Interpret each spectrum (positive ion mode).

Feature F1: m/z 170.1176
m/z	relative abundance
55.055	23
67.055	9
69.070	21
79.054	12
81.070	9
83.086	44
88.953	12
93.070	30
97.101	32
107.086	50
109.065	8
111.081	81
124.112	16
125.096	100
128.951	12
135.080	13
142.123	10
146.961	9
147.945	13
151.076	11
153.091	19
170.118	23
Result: Composition C9H16NO2+; not identified further. RT = 115 s.
Fragment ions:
- 55.055 C4H7+ (C5H9NO2 lost)
- 67.055 C5H7+ (C4H9NO2 lost)
- 69.070 C5H9+ (C4H7NO2 lost)
- 79.054 C6H7+ (C3H9NO2 lost)
- 81.070 C6H9+ (C3H7NO2 lost)
- 83.086 C6H11+ (C3H5NO2 lost)
- 93.070 C7H9+ (C2H7NO2 lost)
- 97.101 C7H13+ (C2H3NO2 lost)
- 107.086 C8H11+ (CH5NO2 lost)
- 109.065 C7H9O+ (C2H7NO lost)
- 111.081 C7H11O+ (C2H5NO lost)
- 124.112 C8H14N+ (CH2O2 lost)
- 125.096 C8H13O+ (CH3NO lost)
- 135.080 C9H11O+ (H2O + NH3 lost)
- 142.123 C8H16NO+ (CO lost)
- 153.091 C9H13O2+ (NH3 lost)
- 170.118 precursor

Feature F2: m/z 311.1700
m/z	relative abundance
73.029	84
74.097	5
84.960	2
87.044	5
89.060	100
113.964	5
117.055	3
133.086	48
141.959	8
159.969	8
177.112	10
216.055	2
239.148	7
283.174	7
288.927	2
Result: Likely formula C13H26O8 ([M+H]+, ion C13H27O8+). Class: Carboxylic acids and derivatives. RT = 57 s.
Possible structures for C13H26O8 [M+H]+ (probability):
- O=COCCOCCOCCOCCOCCOCCO 58%
- O=C(O)CCOCCOCCOCCOCCOCCO 3%
- not listed 39%
Fragment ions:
- 73.029 C3H5O2+
- 87.044 C4H7O2+
- 89.060 C4H9O2+
- 177.112 C8H17O4+ (C5H10O4 lost)
- 239.148 C10H23O6+ (C3H4O2 lost)
- 283.174 C12H27O7+ (CO lost)

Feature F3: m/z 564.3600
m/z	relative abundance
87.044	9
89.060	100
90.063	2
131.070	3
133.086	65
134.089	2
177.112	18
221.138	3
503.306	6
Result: Formula C24H50O13, ion [M+NH4]+. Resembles dodecaethylene glycol (OCCOCCOCCOCCOCCOCCOCCOCCOCCOCCOCCOCCO) but not peak for peak; possibly an isomer. Compound class: Organooxygen compounds. RT = 122 s.
Fragment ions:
- 87.044 C4H7O2+
- 89.060 C4H9O2+
- 131.070 C6H11O3+
- 177.112 C8H17O4+
- 221.138 C10H21O5+
- 503.306 C22H47O12+ (C2H7NO lost)

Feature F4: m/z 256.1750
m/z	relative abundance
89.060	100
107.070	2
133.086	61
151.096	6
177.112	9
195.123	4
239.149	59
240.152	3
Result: Best structure, with high confidence: pentaethylene glycol, OCCOCCOCCOCCOCCO (C10H22O6, [M+NH4]+). Class: Organooxygen compounds. RT = 47 s.
Possible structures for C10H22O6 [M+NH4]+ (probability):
- pentaethylene glycol, OCCOCCOCCOCCOCCO 91%
- not listed 9%
Fragment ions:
- 89.060 C4H9O2+ (C6H17NO4 lost)
- 151.096 C6H15O4+ (C4H11NO2 lost)
- 177.112 C8H17O4+ (C2H9NO2 lost)
- 195.123 C8H19O5+ (C2H7NO lost)
- 239.149 C10H23O6+ (NH3 lost)

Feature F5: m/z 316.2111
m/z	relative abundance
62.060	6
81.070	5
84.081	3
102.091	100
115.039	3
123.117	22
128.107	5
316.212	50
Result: Likely formula C16H29NO5 ([M+H]+, ion C16H30NO5+). Class: Fatty Acyls. RT = 99 s.
Possible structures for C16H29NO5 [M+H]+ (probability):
- COC(=O)CCC(=O)OCCN1C(C)(C)CC(O)CC1(C)C 11%
- CC1(C)CC(OC(=O)CCCC(=O)O)CC(C)(C)N1CCO (in silico) 3%
- COC(=O)CCC(=O)OC1CC(C)(C)N(CCO)C(C)(C)C1 (in silico) 3%
- not listed 83%
Fragment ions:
- 62.060 C2H8NO+
- 81.070 C6H9+
- 102.091 C5H12NO+
- 123.117 C9H15+ (C7H15NO5 lost)
- 128.107 C7H14NO+ (C9H16O4 lost)
- 316.212 precursor

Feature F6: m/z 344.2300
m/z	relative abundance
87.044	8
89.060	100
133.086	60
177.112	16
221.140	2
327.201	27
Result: Best structure, with high confidence: heptaethylene glycol, OCCOCCOCCOCCOCCOCCOCCO (C14H30O8, [M+NH4]+). Class: Organooxygen compounds. RT = 56 s.
Possible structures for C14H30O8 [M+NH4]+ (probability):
- heptaethylene glycol, OCCOCCOCCOCCOCCOCCOCCO 96%
- not listed 4%
Fragment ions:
- 87.044 C4H7O2+
- 89.060 C4H9O2+
- 177.112 C8H17O4+ (C6H17NO4 lost)
- 327.201 C14H31O8+ (NH3 lost)

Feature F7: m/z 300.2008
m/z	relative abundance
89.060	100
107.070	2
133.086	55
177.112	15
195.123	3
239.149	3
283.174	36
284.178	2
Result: Best structure, with high confidence: Hexaethylene glycol, OCCOCCOCCOCCOCCOCCO (C12H26O7, [M+NH4]+). Class: Organooxygen compounds. RT = 83 s.
Possible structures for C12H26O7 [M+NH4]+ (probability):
- Hexaethylene glycol, OCCOCCOCCOCCOCCOCCO 95%
- not listed 5%
Fragment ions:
- 89.060 C4H9O2+
- 283.174 C12H27O7+ (NH3 lost)

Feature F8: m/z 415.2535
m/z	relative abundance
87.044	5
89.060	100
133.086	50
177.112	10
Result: Level 3: C18H38O10 | [M+H]+ | Nonaethylene glycol or isomer | O(CCOCCO)CCOCCOCCOCCOCCOCCOCCO. RT = 113 s.
Fragment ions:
- 87.044 C4H7O2+
- 89.060 C4H9O2+
- 177.112 C8H17O4+

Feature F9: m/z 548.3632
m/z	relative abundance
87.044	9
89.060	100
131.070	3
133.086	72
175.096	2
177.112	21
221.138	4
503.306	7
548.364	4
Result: Likely formula C24H50O12 ([M+NH4]+, ion C24H54NO12+). Class: Organooxygen compounds. RT = 122 s.
Possible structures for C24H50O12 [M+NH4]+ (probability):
- CCOCCOCCOCCOCCOCCOCCOCCOCCOCCOCCOCCO (in silico) 13%
- not listed 87%
Fragment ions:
- 87.044 C4H7O2+
- 89.060 C4H9O2+
- 177.112 C8H17O4+
- 503.306 C22H47O12+ (C2H7N lost)
- 548.364 precursor

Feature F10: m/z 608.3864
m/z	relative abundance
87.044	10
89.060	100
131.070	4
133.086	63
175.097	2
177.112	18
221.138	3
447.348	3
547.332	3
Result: Formula C26H54O14, ion [M+NH4]+. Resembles HO-PEG13-OH (OCCOCCOCCOCCOCCOCCOCCOCCOCCOCCOCCOCCOCCO) but not peak for peak; possibly an isomer. RT = 126 s.
Fragment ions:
- 87.044 C4H7O2+
- 89.060 C4H9O2+
- 177.112 C8H17O4+
- 221.138 C10H21O5+

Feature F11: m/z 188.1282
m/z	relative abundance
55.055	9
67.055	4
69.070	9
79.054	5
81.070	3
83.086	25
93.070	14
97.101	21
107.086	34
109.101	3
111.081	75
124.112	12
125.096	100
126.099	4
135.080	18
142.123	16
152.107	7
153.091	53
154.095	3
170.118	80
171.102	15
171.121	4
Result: Composition C9H18NO3+; not identified further. Class: Fatty Acyls. RT = 115 s.
Fragment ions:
- 55.055 C4H7+ (C5H11NO3 lost)
- 67.055 C5H7+ (C4H11NO3 lost)
- 69.070 C5H9+ (C4H9NO3 lost)
- 79.054 C6H7+ (C3H11NO3 lost)
- 83.086 C6H11+ (C3H7NO3 lost)
- 93.070 C7H9+ (C2H9NO3 lost)
- 97.101 C7H13+ (C2H5NO3 lost)
- 107.086 C8H11+ (CH7NO3 lost)
- 111.081 C7H11O+ (C2H7NO2 lost)
- 124.112 C8H14N+ (CH2O2 + H2O lost)
- 125.096 C8H13O+ (CH5NO2 lost)
- 135.080 C9H11O+ (2 H2O + NH3 lost)
- 142.123 C8H16NO+ (CH2O2 lost)
- 152.107 C9H14NO+ (2 H2O lost)
- 153.091 C9H13O2+ (H2O + NH3 lost)
- 170.118 C9H16NO2+ (H2O lost)
- 171.102 C9H15O3+ (NH3 lost)

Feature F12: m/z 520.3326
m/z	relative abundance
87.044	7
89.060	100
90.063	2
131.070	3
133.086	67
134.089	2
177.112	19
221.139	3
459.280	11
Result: Neutral formula C22H46O12 ([M+NH4]+); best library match undecaethylene glycol, SMILES C(COCCOCCOCCOCCOCCOCCOCCOCCOCCO)OCCO. Belongs to Organic oxygen compounds > Organooxygen compounds. RT = 118 s.
Fragment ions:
- 87.044 C4H7O2+
- 89.060 C4H9O2+
- 131.070 C6H11O3+
- 177.112 C8H17O4+
- 221.139 C10H21O5+

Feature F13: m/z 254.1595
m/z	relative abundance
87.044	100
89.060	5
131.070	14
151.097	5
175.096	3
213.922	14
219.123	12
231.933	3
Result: Likely formula C10H20O6 ([M+NH4]+, ion C10H24NO6+). RT = 75 s.
Possible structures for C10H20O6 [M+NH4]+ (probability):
- O=CCOCCOCCOCCOCCO 15%
- 2-[2-[2-(2-hydroxyethoxy)ethoxy]ethoxy]ethyl acetate, CC(=O)OCCOCCOCCOCCO (in silico) 3%
- not listed 82%
Fragment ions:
- 87.044 C4H7O2+ (C6H17NO4 lost)
- 89.060 C4H9O2+ (C6H15NO4 lost)
- 131.070 C6H11O3+ (C4H13NO3 lost)
- 151.097 C6H15O4+ (C4H9NO2 lost)
- 219.123 C10H19O5+ (H2O + NH3 lost)

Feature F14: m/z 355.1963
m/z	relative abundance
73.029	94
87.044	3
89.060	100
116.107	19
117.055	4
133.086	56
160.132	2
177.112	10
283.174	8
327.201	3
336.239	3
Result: Likely formula C15H30O9 ([M+H]+, ion C15H31O9+). Class: Carboxylic acids and derivatives. RT = 67 s.
Possible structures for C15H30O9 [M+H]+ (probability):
- O=COCCOCCOCCOCCOCCOCCOCCO (in silico) 22%
- not listed 78%
Fragment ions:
- 73.029 C3H5O2+
- 89.060 C4H9O2+
- 177.112 C8H17O4+ (C7H14O5 lost)
- 283.174 C12H27O7+ (C3H4O2 lost)

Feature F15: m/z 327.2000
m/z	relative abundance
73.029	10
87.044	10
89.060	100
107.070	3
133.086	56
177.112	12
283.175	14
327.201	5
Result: Composition C14H31O8+; not identified further. Class: Organooxygen compounds. RT = 95 s.
Fragment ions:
- 73.029 C3H5O2+
- 87.044 C4H7O2+
- 89.060 C4H9O2+
- 177.112 C8H17O4+ (C6H14O4 lost)
- 283.175 C12H27O7+ (C2H4O lost)
- 327.201 precursor

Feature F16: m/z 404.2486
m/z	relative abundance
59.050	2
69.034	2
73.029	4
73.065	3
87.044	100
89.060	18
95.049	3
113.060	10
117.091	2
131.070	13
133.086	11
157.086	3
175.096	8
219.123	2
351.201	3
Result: Composition C16H38NO10+; not identified further. This ion alone may not settle the call. RT = 101 s.
Fragment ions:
- 87.044 C4H7O2+
- 89.060 C4H9O2+
- 113.060 C6H9O2+
- 131.070 C6H11O3+
- 175.096 C8H15O4+

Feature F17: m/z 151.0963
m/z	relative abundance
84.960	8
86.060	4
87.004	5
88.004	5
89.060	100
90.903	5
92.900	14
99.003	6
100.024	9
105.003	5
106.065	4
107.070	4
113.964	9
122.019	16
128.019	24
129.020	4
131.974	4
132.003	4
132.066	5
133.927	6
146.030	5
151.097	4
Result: Likely formula C6H14O4 ([M+H]+, ion C6H15O4+). RT = 85 s.
Possible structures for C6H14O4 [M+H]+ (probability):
- Triethylene glycol, OCCOCCOCCO 55%
- not listed 45%
Fragment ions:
- 89.060 C4H9O2+ (C2H6O2 lost)
- 151.097 precursor

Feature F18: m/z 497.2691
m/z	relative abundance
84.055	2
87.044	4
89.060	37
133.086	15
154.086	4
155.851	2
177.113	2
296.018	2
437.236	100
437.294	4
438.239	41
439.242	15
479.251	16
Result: Not annotated. RT = 112 s

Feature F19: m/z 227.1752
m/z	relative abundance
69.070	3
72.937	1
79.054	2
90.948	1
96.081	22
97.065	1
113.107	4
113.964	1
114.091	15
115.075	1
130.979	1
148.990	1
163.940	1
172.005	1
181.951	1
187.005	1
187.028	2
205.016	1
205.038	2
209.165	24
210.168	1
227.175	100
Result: Composition C12H23N2O2+; not identified further. RT = 49 s.
Fragment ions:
- 69.070 C5H9+ (C7H14N2O2 lost)
- 79.054 C6H7+ (C6H16N2O2 lost)
- 96.081 C6H10N+ (C6H13NO2 lost)
- 113.107 C6H13N2+ (C6H10O2 lost)
- 114.091 C6H12NO+ (C6H11NO lost)
- 115.075 C6H11O2+ (C6H12N2 lost)
- 209.165 C12H21N2O+ (H2O lost)
- 227.175 precursor

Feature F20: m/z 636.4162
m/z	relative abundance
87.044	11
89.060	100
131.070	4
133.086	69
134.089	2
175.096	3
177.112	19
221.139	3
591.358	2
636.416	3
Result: Likely formula C28H58O14 ([M+NH4]+, ion C28H62NO14+). RT = 129 s.
Possible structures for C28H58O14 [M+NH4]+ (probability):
- CCOCCOCCOCCOCCOCCOCCOCCOCCOCCOCCOCCOCCOCCO 19%
- OCCOCCOCCOCCOCCOCCOCCCCOCCOCCOCCOCCOCCOCCO (in silico) 13%
- not listed 68%
Fragment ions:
- 87.044 C4H7O2+
- 89.060 C4H9O2+
- 177.112 C8H17O4+
- 636.416 precursor

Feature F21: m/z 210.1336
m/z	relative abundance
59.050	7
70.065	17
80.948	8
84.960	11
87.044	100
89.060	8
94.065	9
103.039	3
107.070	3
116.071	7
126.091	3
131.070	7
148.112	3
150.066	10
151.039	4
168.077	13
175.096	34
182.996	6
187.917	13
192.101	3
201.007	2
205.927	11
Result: Likely formula C8H16O5 ([M+NH4]+, ion C8H20NO5+). RT = 92 s.
Possible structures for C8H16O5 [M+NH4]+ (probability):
- 2-[2-[2-(2-hydroxyethoxy)ethoxy]ethoxy]acetaldehyde, O=CCOCCOCCOCCO 9%
- 2-(2-hydroxyethoxy)ethyl 4-hydroxybutanoate, O=C(CCCO)OCCOCCO 9%
- not listed 82%
Fragment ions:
- 59.050 C3H7O+ (C5H13NO4 lost)
- 87.044 C4H7O2+ (C4H13NO3 lost)
- 89.060 C4H9O2+ (C4H11NO3 lost)
- 131.070 C6H11O3+ (C2H9NO2 lost)
- 175.096 C8H15O4+ (H2O + NH3 lost)

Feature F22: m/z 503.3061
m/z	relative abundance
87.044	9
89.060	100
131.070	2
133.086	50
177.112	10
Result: [M+H]+ of undecaethylene glycol (C22H46O12); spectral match. OCCOCCOCCOCCOCCOCCOCCOCCOCCOCCOCCO. RT = 122 s.
Fragment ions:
- 87.044 C4H7O2+
- 89.060 C4H9O2+
- 131.070 C6H11O3+
- 177.112 C8H17O4+

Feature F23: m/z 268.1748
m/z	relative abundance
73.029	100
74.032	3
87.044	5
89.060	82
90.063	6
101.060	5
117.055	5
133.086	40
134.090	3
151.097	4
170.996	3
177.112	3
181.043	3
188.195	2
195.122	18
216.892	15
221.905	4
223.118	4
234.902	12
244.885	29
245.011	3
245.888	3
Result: Likely formula C11H22O6 ([M+NH4]+, ion C11H26NO6+). RT = 70 s.
Possible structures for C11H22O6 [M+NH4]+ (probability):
- CCOCCOCCOCCOCCOC=O (in silico) 10%
- 3-[2-[2-[2-(2-hydroxyethoxy)ethoxy]ethoxy]ethoxy]propanal, O=CCCOCCOCCOCCOCCO 9%
- 2-[2-[2-[2-(oxiran-2-ylmethoxy)ethoxy]ethoxy]ethoxy]ethanol, OCCOCCOCCOCCOCC1CO1 4%
- not listed 77%
Fragment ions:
- 73.029 C3H5O2+ (C8H21NO4 lost)
- 87.044 C4H7O2+ (C7H19NO4 lost)
- 89.060 C4H9O2+ (C7H17NO4 lost)
- 101.060 C5H9O2+ (C6H17NO4 lost)
- 117.055 C5H9O3+ (C6H17NO3 lost)
- 151.097 C6H15O4+ (C5H11NO2 lost)
- 195.122 C8H19O5+ (C3H7NO lost)

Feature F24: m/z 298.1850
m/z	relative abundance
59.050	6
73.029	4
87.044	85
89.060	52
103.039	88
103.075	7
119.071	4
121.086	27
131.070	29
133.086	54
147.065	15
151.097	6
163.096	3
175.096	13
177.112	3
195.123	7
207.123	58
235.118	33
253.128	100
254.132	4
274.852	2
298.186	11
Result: Likely formula C12H24O7 ([M+NH4]+, ion C12H28NO7+). Class: Carboxylic acids and derivatives. RT = 62 s.
Possible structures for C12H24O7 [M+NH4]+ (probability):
- CCOC(=O)COCCOCCOCCOCCO 48%
- not listed 52%
Fragment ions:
- 59.050 C3H7O+
- 73.029 C3H5O2+
- 87.044 C4H7O2+
- 89.060 C4H9O2+
- 103.039 C4H7O3+ (C8H21NO4 lost)
- 103.075 C5H11O2+ (C7H17NO5 lost)
- 121.086 C5H13O3+ (C7H15NO4 lost)
- 131.070 C6H11O3+ (C6H17NO4 lost)
- 147.065 C6H11O4+ (C6H17NO3 lost)
- 151.097 C6H15O4+ (C6H13NO3 lost)
- 195.123 C8H19O5+ (C4H9NO2 lost)
- 207.123 C9H19O5+ (C3H9NO2 lost)
- 235.118 C10H19O6+ (C2H9NO lost)
- 253.128 C10H21O7+ (C2H7N lost)
- 298.186 precursor

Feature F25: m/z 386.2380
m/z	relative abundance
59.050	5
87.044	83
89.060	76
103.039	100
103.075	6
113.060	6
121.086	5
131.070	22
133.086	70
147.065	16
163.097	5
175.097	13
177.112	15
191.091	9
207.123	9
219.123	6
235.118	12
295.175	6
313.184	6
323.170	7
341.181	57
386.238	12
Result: Likely formula C16H32O9 ([M+NH4]+, ion C16H36NO9+). RT = 102 s.
Possible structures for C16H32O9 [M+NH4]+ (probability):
- CCOC(=O)COCCOCCOCCOCCOCCOCCO 16%
- not listed 84%
Fragment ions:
- 59.050 C3H7O+
- 87.044 C4H7O2+
- 89.060 C4H9O2+
- 103.039 C4H7O3+
- 103.075 C5H11O2+
- 113.060 C6H9O2+
- 121.086 C5H13O3+
- 131.070 C6H11O3+
- 147.065 C6H11O4+
- 163.097 C7H15O4+
- 175.097 C8H15O4+
- 177.112 C8H17O4+
- 191.091 C8H15O5+ (C8H21NO4 lost)
- 207.123 C9H19O5+ (C7H17NO4 lost)
- 295.175 C13H27O7+ (C3H9NO2 lost)
- 313.184 C13H29O8+ (C3H7NO lost)
- 323.170 C14H27O8+ (C2H9NO lost)
- 341.181 C14H29O9+ (C2H7N lost)
- 386.238 precursor

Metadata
Source given for the study: environmental samples
Mass spectrometer: Q Exactive
Preparation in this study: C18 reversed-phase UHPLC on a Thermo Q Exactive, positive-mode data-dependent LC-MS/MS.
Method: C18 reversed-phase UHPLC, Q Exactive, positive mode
Dataset: EMP 500 Metabolomics
